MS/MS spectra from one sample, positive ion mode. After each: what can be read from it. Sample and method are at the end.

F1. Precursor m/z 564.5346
81.069 <4> [C6H9+] 82.067 <3> 93.071 <3> 97.102 <3> 121.101 <3> 146.108 <3> 149.097 <3> 183.114 <2> 250.254 <2> 252.270 <6> 262.251 <13> 264.269 <100> [C18H34N+] 265.273 <14> 279.237 <3> 281.289 <3> 282.280 <17> [C18H36NO+] 283.283 <7> 299.317 <3> 310.314 <12> 327.336 <4> 516.523 <2> 528.510 <10> [C36H66NO+ loss of 2 H2O] 529.529 <3> 546.525 <38> [C36H68NO2+ loss of H2O] 547.528 <12> 561.327 <2> 561.352 <4> 561.524 <2>
Annotation: [M+H]+ of Cer 18:1;O2/18:1, C36H69NO3 (rule-based lipid annotation). Retention 9.0 min.

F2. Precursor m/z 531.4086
77.007 <6> 83.085 <9> [C6H11+] 85.100 <19> 97.101 <13> [C7H13+] 99.116 <7> [C7H15+] 105.000 <100> [C3H5O2S+] 106.994 <7> 111.110 <5> 113.130 <5> 115.020 <2> 123.010 <49> [C3H7O3S+] 125.132 <7> [C9H17+] 127.147 <4> 128.060 <3> 169.194 <10> 170.206 <4> 177.025 <3> 185.193 <3> 227.180 <3> 241.216 <4> [C15H29O2+] 255.173 <3> 273.188 <12> [C15H29O2S+] 283.269 <3> 291.197 <7> [C15H31O3S+] 292.201 <6> 345.212 <58> 528.466 <4> 531.406 <34> [C30H59O5S+ precursor]
Annotation: CCCCCCCCCCCCOC(=O)CCSCCC(=O)OCCCCCCC(O)CCCCC or a close isomer (C30H58O5S, [M+H]+). Likely class: Carboxylic acids and derivatives. (p = 0.94). Retention 9.0 min.
Candidates for C30H58O5S [M+H]+, with the chance of each: Didodecyl 3,3'-sulphinylbispropionate, CCCCCCCCCCCCOC(=O)CC[S+]([O-])CCC(=O)OCCCCCCCCCCCC, p=0.21 | CCCCCCCCCCCCOC(=O)CCSCCC(=O)OCCCCCCC(O)CCCCC, p=0.12 | other, p=0.67

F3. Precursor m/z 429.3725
95.084 <3> 107.085 <2> 109.101 <2> 121.065 <5> [C8H9O+] 135.080 <4> [C9H11O+] 137.098 <5> 149.095 <6> [C10H13O+] 159.116 <3> 163.112 <9> [C11H15O+] 164.083 <14> [C10H12O2+•] 165.091 <88> [C10H13O2+] 166.095 <8> 175.113 <2> 177.091 <10> [C11H13O2+] 190.095 <3> 191.106 <6> [C12H15O2+] 205.121 <6> [C13H17O2+] 219.135 <2> 233.151 <3> 261.187 <2> 275.201 <2> 289.216 <3> 303.231 <3> 317.244 <2> 331.266 <2> 427.308 <2> 427.400 <4> 429.372 <100> [C29H49O2+ precursor]
Annotation: Ion formula C29H49O2+; adduct and structure open. Likely class: Prenol lipids. (p = 0.96). Retention 9.1 min.

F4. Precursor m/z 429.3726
85.100 <3> 95.085 <4> [C7H11+] 119.083 <3> 121.065 <3> 121.104 <3> 135.083 <4> 136.087 <3> 137.097 <6> [C9H13O+] 149.096 <10> [C10H13O+] 151.076 <2> 163.111 <12> [C11H15O+] 164.083 <11> [C10H12O2+•] 165.091 <87> [C10H13O2+] 166.093 <8> 175.112 <6> [C12H15O+] 177.091 <6> [C11H13O2+] 177.127 <3> 191.107 <6> [C12H15O2+] 203.108 <3> 205.121 <8> [C13H17O2+] 219.140 <3> 233.156 <4> 289.216 <4> [C19H29O2+ loss of C10H20] 331.261 <3> 373.305 <3> 427.305 <3> 427.398 <6> 429.373 <100> [C29H49O2+ precursor]
Annotation: Ion formula C29H49O2+; adduct and structure open. Likely class: Prenol lipids. (p = 0.99). Retention 9.1 min.
Candidates, with the chance of each: Cc1c(C)c2c(c(C)c1O)C=CC(C)(CCCC(C)CCCC(C)CCCC(C)C)O2 as [M+H]+, p=0.12 | Tocopherylquinone, CC1=C(C)C(=O)C(CCC(C)(O)CCCC(C)CCCC(C)CCCC(C)C)=C(C)C1=O as [M+H-H2O]+, p=0.09 | Cc1c(C)c2c(c(C)c1O)CCC(C)(CCCC(C)CCCC(C)CCCC(C)(C)O)O2 as [M+H-H2O]+, p=0.04 | 13-hydroxy-alpha-tocopherol, Cc1c(C)c2c(c(C)c1O)CCC(C)(CCCC(C)CCCC(C)CCCC(C)CO)O2 as [M+H-H2O]+, p=0.03 | other, p=0.72

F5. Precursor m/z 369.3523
79.054 <8> [C6H7+] 83.086 <9> [C6H11+] 95.085 <25> [C7H11+] 105.069 <13> [C8H9+] 107.088 <9> 109.101 <25> [C8H13+] 111.116 <6> [C8H15+] 119.083 <5> 121.101 <8> [C9H13+] 123.118 <11> [C9H15+] 133.099 <12> 135.118 <13> [C10H15+] 147.116 <39> [C11H15+] 148.119 <6> 149.134 <8> 161.131 <16> 165.165 <5> 173.133 <6> [C13H17+ loss of C14H28] 175.148 <17> [C13H19+ loss of C14H26] 189.167 <9> 201.164 <10> [C15H21+ loss of C12H24] 203.177 <7> 215.179 <8> [C16H23+ loss of C11H22] 217.197 <7> 229.198 <7> 243.209 <9> [C18H27+ loss of C9H18] 259.242 <9> [C19H31+ loss of C8H14] 369.353 <100> [C27H45+ precursor]
Annotation: Ion formula C27H45+; adduct and structure open. Likely class: Steroids and steroid derivatives. (p = 1.00). Retention 9.2 min.

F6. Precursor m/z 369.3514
81.069 <8> [C6H9+] 83.084 <4> 95.085 <7> [C7H11+] 97.101 <4> [C7H13+] 107.085 <4> [C8H11+] 109.101 <13> [C8H13+] 119.085 <5> [C9H11+] 121.102 <8> [C9H13+] 123.116 <7> [C9H15+] 133.101 <5> [C10H13+] 135.117 <15> [C10H15+] 147.117 <25> [C11H15+] 149.132 <6> [C11H17+] 161.132 <24> [C12H17+] 175.148 <9> [C13H19+ loss of C14H26] 179.176 <4> 189.164 <5> [C14H21+ loss of C13H24] 203.180 <5> [C15H23+ loss of C12H22] 215.181 <4> 217.193 <4> 229.192 <4> 233.227 <6> [C17H29+ loss of C10H16] 243.210 <9> [C18H27+ loss of C9H18] 247.240 <4> 257.229 <5> 259.243 <6> [C19H31+ loss of C8H14] 287.275 <4> [C21H35+ loss of C6H10] 369.352 <100> [C27H45+ precursor]
Annotation: Ion formula C27H45+; adduct and structure open. Likely class: Steroids and steroid derivatives. (p = 1.00). Retention 9.2 min.

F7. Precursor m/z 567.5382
81.070 <14> [C6H9+] 85.100 <9> 95.086 <25> [C7H11+] 97.100 <21> 107.082 <8> 109.101 <18> [C8H13+] 111.082 <12> 121.099 <15> 123.115 <8> 125.097 <12> [C8H13O+] 125.133 <8> [C9H17+] 129.091 <8> [C7H13O2+] 139.113 <8> 151.146 <7> 153.128 <9> 157.121 <9> 163.152 <9> 247.241 <29> [C18H31+] 265.253 <100> [C18H33O+] 266.256 <13> 267.268 <29> [C18H35O+] 282.278 <10> 283.260 <11> 284.300 <14> 285.281 <37> 303.290 <18> [C18H39O3+] 531.515 <21> [C36H67O2+ loss of 2 H2O] 548.533 <16>
Annotation: Ion formula C36H71O4+; adduct and structure open. (p = 0.97). Retention 9.2 min.

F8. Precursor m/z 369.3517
81.069 <17> [C6H9+] 83.085 <8> [C6H11+] 93.068 <8> 95.085 <17> [C7H11+] 107.086 <6> [C8H11+] 109.101 <15> [C8H13+] 119.085 <14> [C9H11+] 121.102 <6> [C9H13+] 123.116 <6> [C9H15+] 133.101 <7> [C10H13+] 135.116 <26> [C10H15+] 145.100 <7> [C11H13+] 147.117 <38> [C11H15+] 149.134 <9> 151.149 <6> [C11H19+] 161.132 <29> [C12H17+] 162.134 <4> 175.147 <13> 201.165 <6> [C15H21+ loss of C12H24] 203.178 <5> [C15H23+ loss of C12H22] 215.178 <11> [C16H23+ loss of C11H22] 229.197 <5> 243.209 <5> [C18H27+ loss of C9H18] 245.223 <4> 257.225 <6> [C19H29+ loss of C8H16] 259.241 <7> [C19H31+ loss of C8H14] 287.275 <7> [C21H35+ loss of C6H10] 369.352 <100> [C27H45+ precursor]
Annotation: Ion formula C27H45+; adduct and structure open. Likely class: Steroids and steroid derivatives. (p = 1.00). Retention 9.2 min.

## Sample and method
Organism or sample type: Homo sapiens
MS platform: maXis
Method: RP C18 LC-MS/MS positive, maXis qTOF
Extract: 90% ethanol
Material: feces (swab extract)
Study: AMG 500 antibiotics 09222016
